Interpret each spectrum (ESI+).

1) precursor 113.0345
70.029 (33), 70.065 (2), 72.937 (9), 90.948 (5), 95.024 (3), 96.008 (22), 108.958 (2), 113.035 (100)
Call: Uracil, C4H4N2O2, [M+H]+, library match (level 2). SMILES O=c1cc[nH]c(=O)[nH]1 Stereochemistry is not determined. (Organoheterocyclic compounds / Diazines). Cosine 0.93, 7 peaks. RT 24 s.
Fragment ions: 70.029 C3H4NO+ (HNCO lost); 95.024 C4H3N2O+ (H2O lost); 96.008 C4H2NO2+ (NH3 lost); 113.035 C4H5N2O2+ (precursor)

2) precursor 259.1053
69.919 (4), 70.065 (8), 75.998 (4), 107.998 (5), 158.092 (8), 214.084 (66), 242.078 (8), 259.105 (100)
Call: The ion is C12H16N2NaO3+. This ion alone may not settle the call. Estimated probability 0.91. RT 43 s.
Fragment ions: 70.065 C4H8N+ (C8H8NNaO3 lost); 214.084 C11H13NNaO2+ (CH3NO lost); 242.078 C12H13NNaO3+ (NH3 lost); 259.105 C12H16N2NaO3+ (precursor)

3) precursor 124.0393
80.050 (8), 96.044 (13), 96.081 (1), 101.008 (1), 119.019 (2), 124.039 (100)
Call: Ion C6H6NO2+, likely [M+H]+ of C6H5NO2; structure open. Class: Pyridines and derivatives. Estimated probability 0.98. RT 21 s.
Fragment ions: 80.050 C5H6N+ (CO2 lost); 96.044 C5H6NO+ (CO lost); 124.039 C6H6NO2+ (precursor)
Structure candidates for C6H5NO2 [M+H]+, most likely first: nicotinic acid, O=C(O)c1cccnc1, p=41%; Isonicotinic acid, O=C(O)c1ccncc1, p=13%; not listed, p=46%

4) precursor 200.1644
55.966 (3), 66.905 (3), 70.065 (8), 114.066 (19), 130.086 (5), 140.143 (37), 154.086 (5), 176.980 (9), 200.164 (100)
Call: Ion C11H22NO2+, likely [M+H]+ of C11H21NO2; structure open. Estimated probability 0.93. RT 48 s.
Fragment ions: 70.065 C4H8N+ (C7H14O2 lost); 130.086 C6H12NO2+ (C5H10 lost); 140.143 C9H18N+ (C2H4O2 lost); 200.164 C11H22NO2+ (precursor)
Structure candidates for C11H21NO2 [M+H]+, most likely first: 2-[1-(2,2-dimethylpropyl)pyrrolidin-2-yl]acetic acid, CC(C)(C)CN1CCCC1CC(=O)O, p=9%; 2-(1-pentylpyrrolidin-2-yl)acetic acid, CCCCCN1CCCC1CC(=O)O, p=4%; not listed, p=87%

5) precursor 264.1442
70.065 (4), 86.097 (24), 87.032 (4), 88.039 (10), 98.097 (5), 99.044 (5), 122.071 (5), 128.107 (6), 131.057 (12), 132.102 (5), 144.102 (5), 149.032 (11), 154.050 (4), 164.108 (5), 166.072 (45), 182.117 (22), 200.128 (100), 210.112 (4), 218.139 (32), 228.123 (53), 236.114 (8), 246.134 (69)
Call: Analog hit: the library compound | CC(C)CC(NC(C=O)C(O)C(O)C(O)CO)C(=O)O | [M+H]+ | delta -30.0106 | -CH2O. Formula C11H21NO6, [M+H]+. The scaffold is a hypothesis. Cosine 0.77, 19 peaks. RT 27 s.
Fragment ions: 86.097 C5H12N+ (C6H10O6 lost); 88.039 C3H6NO2+ (C8H16O4 lost); 98.097 C6H12N+ (C5H10O6 lost); 99.044 C5H7O2+ (C6H15NO4 lost); 128.107 C7H14NO+ (C4H8O5 lost); 132.102 C6H14NO2+ (C5H8O4 lost); 144.102 C7H14NO2+ (C4H8O4 lost); 164.108 C10H14NO+ (CH8O5 lost); 182.117 C10H16NO2+ (CH6O4 lost); 200.128 C10H18NO3+ (CH2O2 + H2O lost); 210.112 C11H16NO3+ (3 H2O lost); 218.139 C10H20NO4+ (CH2O2 lost); 228.123 C11H18NO4+ (2 H2O lost); 246.134 C11H20NO5+ (H2O lost)

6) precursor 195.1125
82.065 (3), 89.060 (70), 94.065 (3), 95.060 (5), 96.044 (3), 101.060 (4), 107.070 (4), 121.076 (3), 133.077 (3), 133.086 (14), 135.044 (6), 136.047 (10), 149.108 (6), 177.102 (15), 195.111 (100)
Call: No annotation. RT 32 s.

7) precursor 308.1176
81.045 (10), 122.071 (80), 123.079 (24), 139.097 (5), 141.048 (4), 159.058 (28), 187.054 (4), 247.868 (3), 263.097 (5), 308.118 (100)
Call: The ion is C13H18N5O2S+. Estimated probability 0.91. RT 34 s.
Fragment ions: 81.045 C4H5N2+; 122.071 C6H8N3+ (C7H10N2O2S lost); 123.079 C6H9N3+•; 139.097 C6H11N4+ (C7H7NO2S lost); 141.048 C6H9N2S+ (C7H9N3O2 lost); 159.058 C6H11N2OS+ (C7H7N3O lost); 187.054 C7H11N2O2S+ (C6H7N3 lost); 263.097 C12H15N4OS+ (CH3NO lost); 308.118 C13H18N5O2S+ (precursor)

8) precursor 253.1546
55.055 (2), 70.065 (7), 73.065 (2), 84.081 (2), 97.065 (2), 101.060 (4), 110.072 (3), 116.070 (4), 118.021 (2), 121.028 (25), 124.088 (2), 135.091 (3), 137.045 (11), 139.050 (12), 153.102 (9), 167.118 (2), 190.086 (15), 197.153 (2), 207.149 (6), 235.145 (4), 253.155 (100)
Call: Ion formula probably C13H21N2O3+. Estimated probability 0.86. RT 33 s.
Fragment ions: 55.055 C4H7+ (C9H14N2O3 lost); 70.065 C4H8N+ (C9H13NO3 lost); 73.065 C4H9O+ (C9H12N2O2 lost); 84.081 C5H10N+ (C8H11NO3 lost); 97.065 C6H9O+ (C7H12N2O2 lost); 101.060 C5H9O2+ (C8H12N2O lost); 116.070 C5H10NO2+ (C8H11NO lost); 121.028 C7H5O2+ (C6H16N2O lost); 135.091 C8H11N2+ (C5H10O3 lost); 139.050 C6H7N2O2+ (C7H14O lost); 153.102 C8H13N2O+ (C5H8O2 lost); 167.118 C9H15N2O+ (C4H6O2 lost); 190.086 C11H12NO2+ (C2H9NO lost); 197.153 C12H21O2+ (CN2O lost); 207.149 C12H19N2O+ (CH2O2 lost); 253.155 C13H21N2O3+ (precursor)

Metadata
Source given for the study: environmental samples
MS platform: Q Exactive
Study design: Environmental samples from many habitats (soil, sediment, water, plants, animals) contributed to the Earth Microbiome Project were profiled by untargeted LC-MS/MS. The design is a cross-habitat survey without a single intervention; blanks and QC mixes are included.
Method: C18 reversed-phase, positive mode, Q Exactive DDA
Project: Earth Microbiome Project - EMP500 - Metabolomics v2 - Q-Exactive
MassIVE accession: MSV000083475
